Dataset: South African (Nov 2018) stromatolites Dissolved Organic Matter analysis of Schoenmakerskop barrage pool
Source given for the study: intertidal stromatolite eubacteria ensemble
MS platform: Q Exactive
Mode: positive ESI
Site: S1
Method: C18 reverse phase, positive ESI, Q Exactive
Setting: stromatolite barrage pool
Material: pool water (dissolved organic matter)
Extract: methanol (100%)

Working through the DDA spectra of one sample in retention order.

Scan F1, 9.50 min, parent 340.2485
340.2487  0.15 C19H34NO4+ (precursor)
305.2110  0.02
294.2426  0.15 C18H32NO2+ loss of CH2O2
251.1641  0.02
243.1952  0.02
136.0618  0.02
116.0706  1.00 C5H10NO2+
109.1012  0.02
95.0854  0.03
85.0649  0.03
-> C19H34NO4+; most likely C19H33NO4 as [M+H]+. No structure assigned. Class: Carboxylic acids and derivatives. (p = 0.97)

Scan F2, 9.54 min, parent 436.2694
419.2523  0.43
419.1927  0.25
401.2323  1.00 C24H33O5+ loss of H2O + NH3
401.1922  0.27
383.2216  0.41 C24H31O4+ loss of 2 H2O + NH3
373.2390  0.53
355.2274  0.61 C23H31O3+ loss of CH7NO3
119.0855  0.25 C9H11+
109.1012  0.25 C8H13+
95.0856  0.26 C7H11+
-> C24H38NO6+; most likely C24H34O6 as [M+NH4]+. No structure assigned. (p = 0.97).
Structure candidates for C24H34O6 [M+NH4]+, most likely first: CC(C)C1=CC23CCC4C(C)(C(=O)O)CCCC4(C)C2CC1C(C(=O)O)C3C(=O)O (15%); CC(C)C1=CC23CCC4C(C)(C(=O)O)CCCC4(C)C2CC1C(OC=O)C3C(=O)O (4%); not listed (81%)

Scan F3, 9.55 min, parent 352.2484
335.2212  0.25 C20H31O4+ loss of NH3
335.1838  0.14
317.2109  1.00 C20H29O3+ loss of H2O + NH3
299.2005  0.93 C20H27O2+ loss of 2 H2O + NH3
289.2160  0.33 C19H29O2+ loss of CH5NO2
275.2007  0.10
271.2055  0.31 C19H27O+ loss of CH7NO3
253.1952  0.29 C19H25+ loss of CH9NO4
227.1795  0.34 C17H23+ loss of C3H11NO4
171.1167  0.17 C13H15+ loss of C7H19NO4
-> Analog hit: Isolactarorufin | CC1(C)CC2C(C1)C(C)(O)C13CC1(COC3=O)C2O | [M+NH4]+ | delta +68.0626 | +C5H8. Likely C20H30O4, observed as [M+NH4]+. Treat the relationship as a lead only.

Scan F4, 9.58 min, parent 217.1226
217.1225  0.51 C14H17O2+ (precursor)
199.1114  0.04
175.1117  0.08 C12H15O+ loss of C2H2O
171.1167  0.05 C13H15+ loss of CH2O2
161.0961  1.00 C11H13O+ loss of C3H4O
159.1169  0.04
157.1013  0.04
143.0856  0.03
135.0804  0.04 C9H11O+ loss of C5H6O
131.0856  0.04 C10H11+ loss of C4H6O2
-> Ion formula C14H17O2+; adduct and structure open. (p = 1.00)

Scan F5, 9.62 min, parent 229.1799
197.1535  0.99 C12H21O2+ loss of CH4O
169.1586  0.21 C11H21O+ loss of C2H4O2
155.1430  1.00 C10H19O+ loss of C3H6O2
151.1481  0.06 C11H19+ loss of C2H6O3
141.0909  0.75 C8H13O2+ loss of C5H12O
137.1324  0.40 C10H17+ loss of C3H8O3
123.0803  0.37 C8H11O+ loss of C5H14O2
95.0855  0.30 C7H11+ loss of C6H14O3
83.0856  0.07 C6H11+ loss of C7H14O3
81.0700  0.07 C6H9+ loss of C7H16O3
-> C13H25O3+; most likely C13H24O3 as [M+H]+. No structure assigned. (p = 0.99)

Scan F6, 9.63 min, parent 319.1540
319.1540  1.00 C18H23O5+ (precursor)
301.1438  0.10 C18H21O4+ loss of H2O
278.2840  0.02
264.0989  0.03 C14H16O5+•
257.1536  0.08 C17H21O2+ loss of CH2O3
246.0885  0.12 C14H14O4+•
245.0808  0.02 C14H13O4+ loss of C4H10O
197.0443  0.13 C9H9O5+ loss of C9H14
179.0337  0.05 C9H7O4+ loss of C9H16O
171.0288  0.02 C7H7O5+ loss of C11H16
-> C18H23O5+; most likely C18H22O5 as [M+H]+. No structure assigned. (p = 0.90)

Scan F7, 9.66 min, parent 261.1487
261.1487  0.57 C16H21O3+ (precursor)
243.1380  0.10 C16H19O2+ loss of H2O
229.1223  0.42 C15H17O2+ loss of CH4O
211.1116  0.08 C15H15O+ loss of CH6O2
201.1272  1.00 C14H17O+ loss of C2H4O2
187.1116  0.18 C13H15O+ loss of C3H6O2
183.1168  0.24 C14H15+ loss of C2H6O3
173.1324  0.18 C13H17+ loss of C3H4O3
159.1169  0.77 C12H15+ loss of C4H6O3
145.1012  0.08 C11H13+ loss of C5H8O3
-> Ion formula C16H21O3+; adduct and structure open. (p = 1.00)

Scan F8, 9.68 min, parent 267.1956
267.1949  0.27 C16H27O3+ (precursor)
249.1851  0.20 C16H25O2+ loss of H2O
235.1331  0.19
179.1066  0.22 C11H15O2+ loss of C5H12O
139.1116  0.24 C9H15O+ loss of C7H12O2
133.1010  0.19 C10H13+ loss of C6H14O3
121.1011  0.32 C9H13+ loss of C7H14O3
109.1012  0.18 C8H13+ loss of C8H14O3
101.0961  1.00 C6H13O+ loss of C10H14O2
95.0855  0.19 C7H11+ loss of C9H16O3
-> Ion formula C16H27O3+; adduct and structure open. (p = 0.99)

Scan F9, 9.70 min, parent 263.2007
263.2010  1.00 C17H27O2+ (precursor)
245.1535  0.89
203.1432  0.57 C14H19O+ loss of C3H8O
175.1117  0.47 C12H15O+ loss of C5H12O
121.1012  0.47 C9H13+ loss of C8H14O2
119.0855  0.50 C9H11+ loss of C8H16O2
107.0855  0.97 C8H11+ loss of C9H16O2
95.0853  0.50 C7H11+ loss of C10H16O2
93.0699  0.44 C7H9+ loss of C10H18O2
81.0700  0.46 C6H9+ loss of C11H18O2
-> Ion formula C17H27O2+; adduct and structure open. (p = 1.00)

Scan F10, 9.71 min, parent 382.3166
365.2897  0.26 C19H41O6+ loss of NH3
347.2227  0.07
347.1833  0.07
231.1952  0.07
175.1331  0.07 C9H19O3+
173.1537  1.00 C10H21O2+
117.0910  0.43 C6H13O2+
115.1118  0.67 C7H15O+
101.0962  0.08 C6H13O+
95.0856  0.07 C7H11+
-> C19H44NO6+; most likely C19H40O6 as [M+NH4]+. No structure assigned. Class: Organooxygen compounds. (p = 0.97)

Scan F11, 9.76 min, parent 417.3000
402.0613  0.14
399.2609  0.14
399.2103  0.11
209.1535  1.00 C13H21O2+
133.1011  0.09 C10H13+
123.0802  0.09 C8H11O+
121.1010  0.13 C9H13+
107.0853  0.13 C8H11+
95.0855  0.10 C7H11+
81.0701  0.09 C6H9+
-> Ion formula C26H41O4+; adduct and structure open. (p = 1.00)

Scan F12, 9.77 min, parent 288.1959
288.1956  0.12 C18H26NO2+ (precursor)
232.1696  0.08 C15H22NO+ loss of C3H4O
218.1540  0.59 C14H20NO+ loss of C4H6O
200.1433  1.00 C14H18N+ loss of C4H8O2
172.1120  0.16 C12H14N+ loss of C6H12O2
164.1068  0.04 C10H14NO+ loss of C8H12O
162.1277  0.08 C11H16N+ loss of C7H10O2
146.0963  0.11 C10H12N+ loss of C8H14O2
125.0961  0.22 C8H13O+ loss of C10H13NO
106.0651  0.04
-> Ion formula C18H26NO2+; adduct and structure open. (p = 0.99)

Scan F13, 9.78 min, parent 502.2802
485.2535  1.00 C28H37O7+ loss of NH3
467.2371  0.02
457.2585  0.70 C27H37O6+ loss of CH3NO
439.2471  0.05 C27H35O5+ loss of CH5NO2
425.2322  0.05 C26H33O5+ loss of C2H7NO2
397.2373  0.18 C25H33O4+ loss of C3H7NO3
379.2273  0.02
233.1170  0.03
205.1224  0.04 C13H17O2+
159.1168  0.03
-> C28H40NO7+; most likely C28H36O7 as [M+NH4]+. No structure assigned. (p = 0.95)

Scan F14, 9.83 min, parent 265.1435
265.1434  1.00 C15H21O4+ (precursor)
233.1171  0.42 C14H17O3+ loss of CH4O
215.1066  0.14 C14H15O2+ loss of CH6O2
205.1222  0.45 C13H17O2+ loss of C2H4O2
187.1115  0.17 C13H15O+ loss of C2H6O3
177.0545  0.87 C10H9O3+ loss of C5H12O
159.1167  0.08 C12H15+ loss of C3H6O4
159.0440  0.14
107.0490  0.72 C7H7O+ loss of C8H14O3
79.0543  0.11 C6H7+ loss of C9H14O4
-> Ion formula C15H21O4+; adduct and structure open. (p = 1.00)

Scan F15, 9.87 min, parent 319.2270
319.2267  0.57 C20H31O3+ (precursor)
301.2154  1.00 C20H29O2+ loss of H2O
283.2054  0.29 C20H27O+ loss of 2 H2O
259.2056  0.42 C18H27O+ loss of C2H4O2
255.2109  0.43 C19H27+ loss of CH2O2 + H2O
185.1325  0.26 C14H17+ loss of C6H14O3
173.1325  0.25 C13H17+ loss of C7H14O3
159.1168  0.25 C12H15+ loss of C8H16O3
95.0855  0.26 C7H11+
81.0701  0.57 C6H9+
-> Ion formula C20H31O3+; adduct and structure open. (p = 1.00)

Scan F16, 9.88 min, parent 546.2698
546.2695  0.32 C29H40NO9+ (precursor)
529.2430  1.00 C29H37O9+ loss of NH3
511.2311  0.17 C29H35O8+ loss of H2O + NH3
483.2369  0.10 C28H35O7+ loss of CH5NO2
465.2269  0.32 C28H33O6+ loss of CH7NO3
437.2319  0.07 C27H33O5+ loss of C2H7NO4
231.1016  0.58 C14H15O3+
205.1222  0.05 C13H17O2+
187.1116  0.38 C13H15O+
159.1168  0.16 C12H15+
-> C29H40NO9+; most likely C29H36O9 as [M+NH4]+. No structure assigned. (p = 0.82)

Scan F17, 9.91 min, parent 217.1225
217.1234  1.00 C14H17O2+ (precursor)
199.1482  0.12
199.1116  0.13 C14H15O+ loss of H2O
175.1118  0.17 C12H15O+ loss of C2H2O
171.1168  0.11 C13H15+ loss of CH2O2
161.0961  0.60 C11H13O+ loss of C3H4O
159.1170  0.15 C12H15+ loss of C2H2O2
157.1012  0.16 C12H13+ loss of C2H4O2
135.0804  0.28 C9H11O+ loss of C5H6O
131.0855  0.16 C10H11+ loss of C4H6O2
-> Ion formula C14H17O2+; adduct and structure open. (p = 1.00)

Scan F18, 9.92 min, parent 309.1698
291.1955  0.54
207.9885  0.53
123.0804  0.46 C8H11O+ loss of C9H14O4
121.1011  0.38 C9H13+ loss of C8H12O5
109.1012  0.36 C8H13+
107.0855  0.34 C8H11+
95.0856  0.46 C7H11+
95.0492  1.00 C6H7O+
93.0699  0.28 C7H9+
81.0701  0.30 C6H9+
-> Ion formula C17H25O5+; adduct and structure open. (p = 0.94)

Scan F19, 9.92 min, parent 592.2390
497.1806  0.15 C27H29O9+ loss of C2H9NO3
403.1750  0.12 C22H27O7+ loss of C7H11NO5
385.1646  0.16 C22H25O6+
249.1485  0.14 C15H21O3+
231.1381  0.58 C15H19O2+
213.1274  0.28 C15H17O+
203.1431  0.18 C14H19O+
189.0910  0.15 C12H13O2+
185.1324  0.25 C14H17+
95.0128  1.00 C5H3O2+
-> C29H38NO12+; most likely C29H34O12 as [M+NH4]+. No structure assigned. Class: Prenol lipids. (p = 0.98)

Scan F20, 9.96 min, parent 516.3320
499.3122  0.16
481.2960  1.00 C30H41O5+ loss of H2O + NH3
463.2874  0.13
439.2861  0.08
435.2901  0.39 C29H39O3+ loss of CH7NO3
417.2794  0.15 C29H37O2+ loss of CH9NO4
313.1796  0.10 C20H25O3+
201.1272  0.06 C14H17O+
175.1481  0.13 C13H19+
173.1326  0.06 C13H17+
-> C30H46NO6+; most likely C30H42O6 as [M+NH4]+. No structure assigned. (p = 0.97)

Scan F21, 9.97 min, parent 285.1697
267.1590  0.57 C15H23O4+ loss of H2O
225.1484  0.44 C13H21O3+ loss of C2H4O2
211.1327  0.70 C12H19O3+ loss of C3H6O2
207.1379  0.30 C13H19O2+ loss of C2H6O3
197.1534  0.31 C12H21O2+ loss of C3H4O3
179.1429  0.64 C12H19O+ loss of C3H6O4
169.0859  0.72 C9H13O3+ loss of C6H12O2
167.1066  1.00 C10H15O2+ loss of C5H10O3
151.0753  0.33 C9H11O2+ loss of C6H14O3
111.0804  0.34 C7H11O+ loss of C8H14O4
-> Ion formula C15H25O5+; adduct and structure open. (p = 0.99)

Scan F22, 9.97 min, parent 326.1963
309.1704  0.65 C17H25O5+ loss of NH3
308.2948  0.14
284.2011  0.12
253.1067  0.14 C13H17O5+ loss of C4H11N
225.1122  1.00 C12H17O4+ loss of C5H11NO
207.1017  0.37 C12H15O3+ loss of C5H13NO2
183.1015  0.53 C10H15O3+ loss of C7H13NO2
133.1010  0.13 C10H13+ loss of C7H15NO5
95.0855  0.14 C7H11+
81.0700  0.12 C6H9+
-> Ion formula C17H28NO5+; adduct and structure open. (p = 0.99)

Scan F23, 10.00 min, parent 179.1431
179.1429  1.00 C12H19O+ (precursor)
161.1324  0.33 C12H17+ loss of H2O
121.1011  0.41 C9H13+ loss of C3H6O
119.0854  0.10 C9H11+ loss of C3H8O
109.1011  0.31 C8H13+ loss of C4H6O
109.0648  0.13 C7H9O+ loss of C5H10
107.0855  0.13 C8H11+ loss of C4H8O
95.0854  0.09 C7H11+ loss of C5H8O
95.0491  0.10 C6H7O+ loss of C6H12
85.0648  0.10 C5H9O+ loss of C7H10
-> Ion formula C12H19O+; adduct and structure open. (p = 1.00)

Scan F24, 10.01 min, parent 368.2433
333.2046  0.05
305.2111  1.00 C19H29O3+ loss of CH5NO2
301.2163  0.08
259.2057  0.27 C18H27O+ loss of C2H7NO4
217.1952  0.09 C16H25+ loss of C4H9NO5
187.1480  0.07 C14H19+ loss of C6H15NO5
161.1326  0.12 C12H17+
141.1274  0.08 C9H17O+
123.1168  0.05 C9H15+
105.0699  0.05 C8H9+
-> C20H34NO5+; most likely C20H30O5 as [M+NH4]+. No structure assigned. (p = 0.99)

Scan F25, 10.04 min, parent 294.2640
277.2374  0.27 C15H33O4+ loss of NH3
276.1100  0.07
248.1150  0.06
215.2008  0.03
151.0965  0.86 C6H15O4+ loss of C9H21N
133.0858  0.29
107.0702  0.06 C4H11O3+ loss of C11H25NO
89.0597  1.00
87.0441  0.03
85.1012  0.19 C6H13+
-> C15H36NO4+; most likely C15H32O4 as [M+NH4]+. No structure assigned. Class: Organooxygen compounds. (p = 0.99).
Structure candidates for C15H32O4 [M+NH4]+, most likely first: 2-[2-(2-nonoxyethoxy)ethoxy]ethanol, CCCCCCCCCOCCOCCOCCO (45%); 2-[2-[2-(7-methyloctoxy)ethoxy]ethoxy]ethanol, CC(C)CCCCCCOCCOCCOCCO (4%); not listed (51%)

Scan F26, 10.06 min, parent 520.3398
485.3006  0.16
184.0733  1.00 C5H15NO4P+
133.1012  0.12 C10H13+
121.1012  0.13 C9H13+
119.0857  0.13 C9H11+
109.1013  0.13 C8H13+
107.0855  0.14 C8H11+
104.1070  0.58 C5H14NO+
95.0856  0.15 C7H11+
86.0966  0.16 C5H12N+
-> lysophosphatidylcholine; LPC 18:2; C26H50NO7P; [M+H]+.

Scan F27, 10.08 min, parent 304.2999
304.2999  1.00 C21H38N+ (precursor)
258.1936  0.01
212.2373  0.25 C14H30N+ loss of C7H8
91.0542  0.42 C7H7+
-> Ion formula C21H38N+; adduct and structure open. (p = 1.00)

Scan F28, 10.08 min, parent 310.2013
293.1748  0.24 C17H25O4+ loss of NH3
237.1122  1.00 C13H17O4+ loss of C4H11N
224.1283  0.02
219.1017  0.04
209.1172  0.26 C12H17O3+ loss of C5H11NO
191.1066  0.03
181.0495  0.21 C9H9O4+ loss of C8H19N
153.0547  0.06 C8H9O3+ loss of C9H19NO
111.0804  0.02
111.0440  0.03
-> Ion formula C17H28NO4+; adduct and structure open. (p = 1.00)

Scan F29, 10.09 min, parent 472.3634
472.3633  1.00 C26H50NO6+ (precursor)
455.2346  0.11
454.3531  0.20 C26H48NO5+ loss of H2O
257.1902  0.18 C18H25O+
236.1494  0.84 C10H22NO5+
198.0762  0.07 C9H12NO4+
187.1480  0.12 C14H19+
180.0654  0.06 C9H10NO3+
145.1014  0.07 C11H13+
144.1019  0.08 C7H14NO2+
-> Lipid: LDGTS 16:1 (C26H49NO6, [M+H]+).

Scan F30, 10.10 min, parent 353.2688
261.2213  1.00 C18H29O+ loss of C3H8O3
243.2107  0.30 C18H27+ loss of C3H10O4
149.1325  0.28 C11H17+
135.1167  0.38 C10H15+
121.1011  0.40 C9H13+
109.1012  0.40 C8H13+
107.0856  0.35 C8H11+
95.0855  0.47 C7H11+
93.0699  0.33 C7H9+
81.0700  0.56 C6H9+
-> Ion formula C21H37O4+; adduct and structure open. (p = 1.00)
